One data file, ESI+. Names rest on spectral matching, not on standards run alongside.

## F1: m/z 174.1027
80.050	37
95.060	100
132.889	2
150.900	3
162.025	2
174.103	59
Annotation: Ion formula C10H12N3+; adduct and structure open. Eluted at 0.6 min.
Peak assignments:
- 80.050: C5H6N+
- 95.060: C5H7N2+
- 174.103: C10H12N3+ precursor

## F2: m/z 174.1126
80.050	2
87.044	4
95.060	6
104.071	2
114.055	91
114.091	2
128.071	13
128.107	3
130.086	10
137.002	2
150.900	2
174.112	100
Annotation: Ion formula C8H16NO3+; adduct and structure open. Eluted at 0.7 min.
Peak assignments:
- 87.044: C4H7O2+
- 114.055: C5H8NO2+
- 128.071: C6H10NO2+
- 130.086: C6H12NO2+
- 174.112: C8H16NO3+ precursor

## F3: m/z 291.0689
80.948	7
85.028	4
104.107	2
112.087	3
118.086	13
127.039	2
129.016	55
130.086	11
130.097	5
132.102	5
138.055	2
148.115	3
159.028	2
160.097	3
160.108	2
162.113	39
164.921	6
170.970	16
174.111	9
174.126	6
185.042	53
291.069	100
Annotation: C9H16NaO9+; most likely C9H16O9 as [M+Na]+. No structure assigned. Eluted at 0.8 min.
Peak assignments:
- 85.028: C4H5O2+
- 127.039: C6H7O3+
- 129.016: C3H6NaO4+
- 185.042: C6H10NaO5+
- 291.069: C9H16NaO9+ precursor

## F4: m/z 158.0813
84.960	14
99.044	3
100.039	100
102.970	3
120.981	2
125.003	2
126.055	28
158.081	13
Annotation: Ion formula C7H12NO3+; adduct and structure open. Eluted at 0.8 min.
Peak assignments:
- 100.039: C4H6NO2+
- 126.055: C6H8NO2+
- 158.081: C7H12NO3+ precursor

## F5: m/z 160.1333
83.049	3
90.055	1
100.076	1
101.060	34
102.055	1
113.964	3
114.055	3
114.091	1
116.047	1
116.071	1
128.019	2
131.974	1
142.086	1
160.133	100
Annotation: Ion formula C8H18NO2+; adduct and structure open. Eluted at 0.8 min.
Peak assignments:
- 83.049: C5H7O+
- 100.076: C5H10NO+
- 101.060: C5H9O2+
- 160.133: C8H18NO2+ precursor

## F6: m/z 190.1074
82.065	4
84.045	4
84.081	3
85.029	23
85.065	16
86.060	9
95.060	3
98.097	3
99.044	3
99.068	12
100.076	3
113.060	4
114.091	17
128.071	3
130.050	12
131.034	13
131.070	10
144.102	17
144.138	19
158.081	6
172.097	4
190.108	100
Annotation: Ion formula C8H16NO4+; adduct and structure open. Eluted at 0.9 min.
Peak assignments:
- 82.065: C5H8N+
- 84.045: C4H6NO+
- 84.081: C5H10N+
- 85.029: C4H5O2+
- 85.065: C5H9O+
- 86.060: C4H8NO+
- 98.097: C6H12N+
- 99.044: C5H7O2+
- 100.076: C5H10NO+
- 113.060: C6H9O2+
- 114.091: C6H12NO+
- 128.071: C6H10NO2+
- 130.050: C5H8NO3+
- 131.034: C5H7O4+
- 131.070: C6H11O3+
- 144.102: C7H14NO2+
- 158.081: C7H12NO3+
- 172.097: C8H14NO3+
- 190.108: C8H16NO4+ precursor

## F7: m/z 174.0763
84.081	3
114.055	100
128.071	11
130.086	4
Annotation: C7H12NO4+; most likely C7H11NO4 as [M+H]+. No structure assigned. Eluted at 0.9 min.
Peak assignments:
- 114.055: C5H8NO2+
- 128.071: C6H10NO2+
- 130.086: C6H12NO2+
Ranked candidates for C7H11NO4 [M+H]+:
- O=C(O)CCN1CCC1C(=O)O (in silico) (17%)
- 5-carboxymethylproline, O=C(O)CC1CCC(C(=O)O)N1 (4%)
- other (79%)

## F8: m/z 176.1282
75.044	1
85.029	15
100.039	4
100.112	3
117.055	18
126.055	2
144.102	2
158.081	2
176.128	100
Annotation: Ion formula C8H18NO3+; adduct and structure open. Eluted at 0.9 min.
Peak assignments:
- 75.044: C3H7O2+
- 85.029: C4H5O2+
- 100.112: C6H14N+
- 117.055: C5H9O3+
- 144.102: C7H14NO2+
- 176.128: C8H18NO3+ precursor
Ranked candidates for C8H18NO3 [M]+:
- [(2R)-2-hydroxy-4-methoxy-4-oxobutyl]-trimethylazanium, COC(=O)CC(O)C[N+](C)(C)C (10%)
- (3-carboxy-2-methoxypropyl)-trimethylazanium, COC(CC(=O)O)C[N+](C)(C)C (3%)
- other (87%)

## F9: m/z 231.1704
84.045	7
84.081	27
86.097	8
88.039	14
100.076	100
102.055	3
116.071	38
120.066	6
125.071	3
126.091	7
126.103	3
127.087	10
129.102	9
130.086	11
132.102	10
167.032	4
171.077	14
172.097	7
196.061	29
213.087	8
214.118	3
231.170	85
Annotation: C11H23N2O3+; most likely C11H22N2O3 as [M+H]+. No structure assigned. Likely class: Carboxylic acids and derivatives. Eluted at 0.9 min.
Peak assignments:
- 84.045: C4H6NO+
- 84.081: C5H10N+
- 86.097: C5H12N+
- 88.039: C3H6NO2+
- 100.076: C5H10NO+
- 116.071: C5H10NO2+
- 120.066: C4H10NO3+
- 126.091: C7H12NO+
- 127.087: C6H11N2O+
- 129.102: C6H13N2O+
- 130.086: C6H12NO2+
- 132.102: C6H14NO2+
- 172.097: C8H14NO3+
- 231.170: C11H23N2O3+ precursor

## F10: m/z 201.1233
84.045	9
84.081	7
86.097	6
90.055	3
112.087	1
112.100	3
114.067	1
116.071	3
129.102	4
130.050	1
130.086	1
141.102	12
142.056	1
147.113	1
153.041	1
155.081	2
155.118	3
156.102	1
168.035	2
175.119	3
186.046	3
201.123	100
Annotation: Ion formula C9H17N2O3+; adduct and structure open. Eluted at 0.9 min.
Peak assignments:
- 84.045: C4H6NO+
- 84.081: C5H10N+
- 86.097: C5H12N+
- 90.055: C3H8NO2+
- 116.071: C5H10NO2+
- 129.102: C6H13N2O+
- 130.050: C5H8NO3+
- 130.086: C6H12NO2+
- 141.102: C7H13N2O+
- 147.113: C6H15N2O2+
- 155.081: C7H11N2O2+
- 155.118: C8H15N2O+
- 156.102: C8H14NO2+
- 201.123: C9H17N2O3+ precursor

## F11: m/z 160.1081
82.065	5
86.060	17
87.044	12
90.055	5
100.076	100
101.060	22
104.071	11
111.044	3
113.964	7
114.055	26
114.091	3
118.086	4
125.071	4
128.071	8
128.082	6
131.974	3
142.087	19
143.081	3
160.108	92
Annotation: Ion formula C6H14N3O2+; adduct and structure open. Eluted at 0.9 min.
Peak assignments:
- 82.065: C5H8N+
- 86.060: C4H8NO+
- 87.044: C4H7O2+
- 90.055: C3H8NO2+
- 100.076: C5H10NO+
- 101.060: C5H9O2+
- 104.071: C4H10NO2+
- 114.055: C5H8NO2+
- 118.086: C5H12NO2+
- 125.071: C6H9N2O+
- 128.082: C5H10N3O+
- 160.108: C6H14N3O2+ precursor

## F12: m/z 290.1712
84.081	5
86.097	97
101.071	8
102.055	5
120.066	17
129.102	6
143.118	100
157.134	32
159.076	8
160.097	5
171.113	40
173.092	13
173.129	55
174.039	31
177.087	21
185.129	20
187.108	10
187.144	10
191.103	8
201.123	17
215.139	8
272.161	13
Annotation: C12H24N3O5+; most likely C12H23N3O5 as [M+H]+. No structure assigned. Eluted at 1.0 min.
Peak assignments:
- 84.081: C5H10N+
- 86.097: C5H12N+
- 101.071: C4H9N2O+
- 102.055: C4H8NO2+
- 120.066: C4H10NO3+
- 129.102: C6H13N2O+
- 143.118: C7H15N2O+
- 157.134: C8H17N2O+
- 159.076: C6H11N2O3+
- 160.097: C7H14NO3+
- 171.113: C8H15N2O2+
- 173.092: C7H13N2O3+
- 173.129: C8H17N2O2+
- 177.087: C6H13N2O4+
- 185.129: C9H17N2O2+
- 187.108: C8H15N2O3+
- 187.144: C9H19N2O2+
- 191.103: C7H15N2O4+
- 201.123: C9H17N2O3+
- 215.139: C10H19N2O3+
- 272.161: C12H22N3O4+

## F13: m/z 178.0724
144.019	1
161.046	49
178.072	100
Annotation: C7H8N5O+; most likely C7H7N5O as [M+H]+. No structure assigned. Eluted at 1.0 min.
Peak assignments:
- 161.046: C7H5N4O+
- 178.072: C7H8N5O+ precursor

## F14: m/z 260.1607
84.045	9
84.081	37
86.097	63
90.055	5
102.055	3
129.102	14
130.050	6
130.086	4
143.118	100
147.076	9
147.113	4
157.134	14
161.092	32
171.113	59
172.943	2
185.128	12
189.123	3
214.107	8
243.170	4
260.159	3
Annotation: C11H22N3O4+; most likely C11H21N3O4 as [M+H]+. No structure assigned. Eluted at 1.0 min.
Peak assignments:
- 84.045: C4H6NO+
- 84.081: C5H10N+
- 86.097: C5H12N+
- 90.055: C3H8NO2+
- 129.102: C6H13N2O+
- 130.050: C5H8NO3+
- 143.118: C7H15N2O+
- 147.076: C5H11N2O3+
- 147.113: C6H15N2O2+
- 157.134: C8H17N2O+
- 161.092: C6H13N2O3+
- 171.113: C8H15N2O2+
- 185.128: C9H17N2O2+
- 214.107: C10H16NO4+
- 260.159: C11H22N3O4+ precursor
Ranked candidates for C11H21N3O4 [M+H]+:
- Gly-Ile-Ala, CCC(C)C(NC(=O)CN)C(=O)NC(C)C(=O)O (22%)
- Gly-Leu-Ala, CC(C)CC(NC(=O)CN)C(=O)NC(C)C(=O)O (6%)
- Gly-Ala-Ile, CCC(C)C(NC(=O)C(C)NC(=O)CN)C(=O)O (5%)
- other (67%)

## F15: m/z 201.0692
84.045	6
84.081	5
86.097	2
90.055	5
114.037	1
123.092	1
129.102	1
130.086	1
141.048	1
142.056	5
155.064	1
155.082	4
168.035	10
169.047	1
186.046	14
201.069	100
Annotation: C8H13N2O2S+; most likely C8H12N2O2S as [M+H]+. No structure assigned. Eluted at 1.0 min.
Peak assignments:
- 84.045: C4H6NO+
- 84.081: C5H10N+
- 86.097: C5H12N+
- 90.055: C3H8NO2+
- 123.092: C7H11N2+
- 129.102: C6H13N2O+
- 130.086: C6H12NO2+
- 141.048: C6H9N2S+
- 155.064: C7H11N2S+
- 155.082: C7H11N2O2+
- 168.035: C7H8N2OS+•
- 186.046: C7H10N2O2S+•
- 201.069: C8H13N2O2S+ precursor

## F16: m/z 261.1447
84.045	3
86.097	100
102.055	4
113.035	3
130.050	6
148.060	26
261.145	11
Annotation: C11H20N2O5, seen as [M+H]+. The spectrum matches Leu-Glu, CC(C)CC(N)C(=O)NC(CCC(=O)O)C(=O)O (MSI level 2). Alternative with the same formula: Isoleucylglutamate (CCC(C)C(N)C(=O)NC(CCC(=O)O)C(=O)O). Eluted at 1.0 min.
Peak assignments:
- 84.045: C4H6NO+
- 86.097: C5H12N+
- 102.055: C4H8NO2+
- 130.050: C5H8NO3+
- 148.060: C5H10NO4+
- 261.145: C11H21N2O5+ precursor

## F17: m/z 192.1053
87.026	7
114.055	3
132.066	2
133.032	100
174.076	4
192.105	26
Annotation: Ion formula C8H18NO2S+; adduct and structure open. Eluted at 1.0 min.
Peak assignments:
- 87.026: C4H7S+
- 133.032: C5H9O2S+
- 192.105: C8H18NO2S+ precursor
Ranked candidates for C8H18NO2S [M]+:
- [(1S)-1-carboxy-3-methylsulfanylpropyl]-trimethylazanium, CSCCC(C(=O)O)[N+](C)(C)C (30%)
- other (70%)

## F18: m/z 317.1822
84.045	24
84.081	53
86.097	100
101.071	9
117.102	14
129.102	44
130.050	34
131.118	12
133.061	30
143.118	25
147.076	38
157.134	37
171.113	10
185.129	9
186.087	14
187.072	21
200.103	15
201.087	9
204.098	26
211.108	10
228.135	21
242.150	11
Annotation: C13H25N4O5+; most likely C13H24N4O5 as [M+H]+. No structure assigned. Eluted at 1.0 min.
Peak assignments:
- 84.045: C4H6NO+
- 84.081: C5H10N+
- 86.097: C5H12N+
- 101.071: C4H9N2O+
- 117.102: C5H13N2O+
- 129.102: C6H13N2O+
- 130.050: C5H8NO3+
- 131.118: C6H15N2O+
- 133.061: C4H9N2O3+
- 143.118: C7H15N2O+
- 147.076: C5H11N2O3+
- 157.134: C8H17N2O+
- 171.113: C8H15N2O2+
- 185.129: C9H17N2O2+
- 186.087: C7H12N3O3+
- 187.072: C7H11N2O4+
- 200.103: C8H14N3O3+
- 201.087: C8H13N2O4+
- 204.098: C7H14N3O4+
- 211.108: C10H15N2O3+
- 228.135: C10H18N3O3+
- 242.150: C11H20N3O3+
Ranked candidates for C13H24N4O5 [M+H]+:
- Gly-Ile-Gln, CCC(C)C(NC(=O)CN)C(=O)NC(CCC(N)=O)C(=O)O (9%)
- Gly-Leu-Gln, CC(C)CC(NC(=O)CN)C(=O)NC(CCC(N)=O)C(=O)O (5%)
- Leu-Ala-Asn, CC(C)CC(N)C(=O)NC(C)C(=O)NC(CC(N)=O)C(=O)O (4%)
- other (82%)

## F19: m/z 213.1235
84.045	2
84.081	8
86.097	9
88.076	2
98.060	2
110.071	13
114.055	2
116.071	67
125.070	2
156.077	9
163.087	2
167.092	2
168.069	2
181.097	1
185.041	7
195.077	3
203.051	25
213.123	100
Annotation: C10H17N2O3+; most likely C10H16N2O3 as [M+H]+. No structure assigned. Likely class: Carboxylic acids and derivatives. Eluted at 1.0 min.
Peak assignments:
- 84.081: C5H10N+
- 86.097: C5H12N+
- 116.071: C5H10NO2+
- 213.123: C10H17N2O3+ precursor

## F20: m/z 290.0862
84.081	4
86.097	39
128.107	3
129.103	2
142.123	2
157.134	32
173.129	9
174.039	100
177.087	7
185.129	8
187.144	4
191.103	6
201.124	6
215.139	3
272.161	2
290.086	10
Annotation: C10H13N5NaO4+; most likely C10H13N5O4 as [M+Na]+. No structure assigned. Eluted at 1.1 min.
Peak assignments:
- 174.039: C5H5N5NaO+
- 290.086: C10H13N5NaO4+ precursor
Ranked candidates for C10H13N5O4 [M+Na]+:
- 2'-Deoxyguanosine, N=c1nc(O)c2ncn(C3CC(O)C(CO)O3)c2[nH]1 (36%)
- Nc1nc(=O)c2ncn(C3OC(CO)CC3O)c2[nH]1 (5%)
- other (59%)

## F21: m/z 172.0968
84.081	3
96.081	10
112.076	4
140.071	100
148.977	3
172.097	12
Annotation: Ion formula C8H14NO3+; adduct and structure open. Eluted at 1.1 min.
Peak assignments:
- 96.081: C6H10N+
- 112.076: C6H10NO+
- 140.071: C7H10NO2+
- 172.097: C8H14NO3+ precursor

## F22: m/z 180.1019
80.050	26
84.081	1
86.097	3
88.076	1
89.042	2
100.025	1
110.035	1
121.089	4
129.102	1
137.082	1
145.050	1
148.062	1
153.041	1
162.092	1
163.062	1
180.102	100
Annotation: Ion formula C10H14NO2+; adduct and structure open. Eluted at 1.1 min.
Peak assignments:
- 80.050: C5H6N+
- 84.081: C5H10N+
- 88.076: C4H10NO+
- 121.089: C8H11N+•
- 162.092: C10H12NO+
- 180.102: C10H14NO2+ precursor
Ranked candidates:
- carboxybutylpyridinium, O=C(O)CCCC[n+]1ccccc1 as [M]+ (7%)
- Sulcatin, Cc1cc[n+](C)cc1CCC(=O)[O-] as [M+H]+ (6%)
- other (87%)

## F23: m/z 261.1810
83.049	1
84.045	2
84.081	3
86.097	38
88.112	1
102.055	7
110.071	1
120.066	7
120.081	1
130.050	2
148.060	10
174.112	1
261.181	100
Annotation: Ion formula C12H25N2O4+; adduct and structure open. Eluted at 1.1 min.
Peak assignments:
- 84.045: C4H6NO+
- 84.081: C5H10N+
- 86.097: C5H12N+
- 102.055: C4H8NO2+
- 120.066: C4H10NO3+
- 130.050: C5H8NO3+
- 148.060: C5H10NO4+
- 261.181: C12H25N2O4+ precursor

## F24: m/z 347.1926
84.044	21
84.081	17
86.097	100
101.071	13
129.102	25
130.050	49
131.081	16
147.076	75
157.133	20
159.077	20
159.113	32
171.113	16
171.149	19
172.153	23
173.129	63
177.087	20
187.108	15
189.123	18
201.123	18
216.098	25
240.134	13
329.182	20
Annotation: C14H27N4O6+; most likely C14H26N4O6 as [M+H]+. No structure assigned. Likely class: Polypeptides. Eluted at 1.1 min.
Peak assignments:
- 84.044: C4H6NO+
- 84.081: C5H10N+
- 86.097: C5H12N+
- 101.071: C4H9N2O+
- 129.102: C6H13N2O+
- 130.050: C5H8NO3+
- 131.081: C5H11N2O2+
- 147.076: C5H11N2O3+
- 157.133: C8H17N2O+
- 159.077: C6H11N2O3+
- 159.113: C7H15N2O2+
- 171.113: C8H15N2O2+
- 171.149: C9H19N2O+
- 173.129: C8H17N2O2+
- 177.087: C6H13N2O4+
- 187.108: C8H15N2O3+
- 189.123: C8H17N2O3+
- 201.123: C9H17N2O3+
- 216.098: C8H14N3O4+
- 240.134: C11H18N3O3+
- 329.182: C14H25N4O5+

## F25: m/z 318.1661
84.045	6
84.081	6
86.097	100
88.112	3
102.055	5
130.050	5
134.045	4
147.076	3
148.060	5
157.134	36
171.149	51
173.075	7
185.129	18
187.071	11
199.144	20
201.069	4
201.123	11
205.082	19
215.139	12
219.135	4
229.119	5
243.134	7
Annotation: C13H24N3O6+; most likely C13H23N3O6 as [M+H]+. No structure assigned. Likely class: Polypeptides. Eluted at 1.1 min.
Peak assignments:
- 84.045: C4H6NO+
- 84.081: C5H10N+
- 86.097: C5H12N+
- 102.055: C4H8NO2+
- 130.050: C5H8NO3+
- 134.045: C4H8NO4+
- 148.060: C5H10NO4+
- 157.134: C8H17N2O+
- 171.149: C9H19N2O+
- 185.129: C9H17N2O2+
- 187.071: C7H11N2O4+
- 199.144: C10H19N2O2+
- 201.123: C9H17N2O3+
- 205.082: C7H13N2O5+
- 215.139: C10H19N2O3+
- 219.135: C9H19N2O4+
- 229.119: C10H17N2O4+
- 243.134: C11H19N2O4+

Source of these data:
Organism listed for the study: Coral
Instrument: Q Exactive
Data set: Coral Organelles
MassIVE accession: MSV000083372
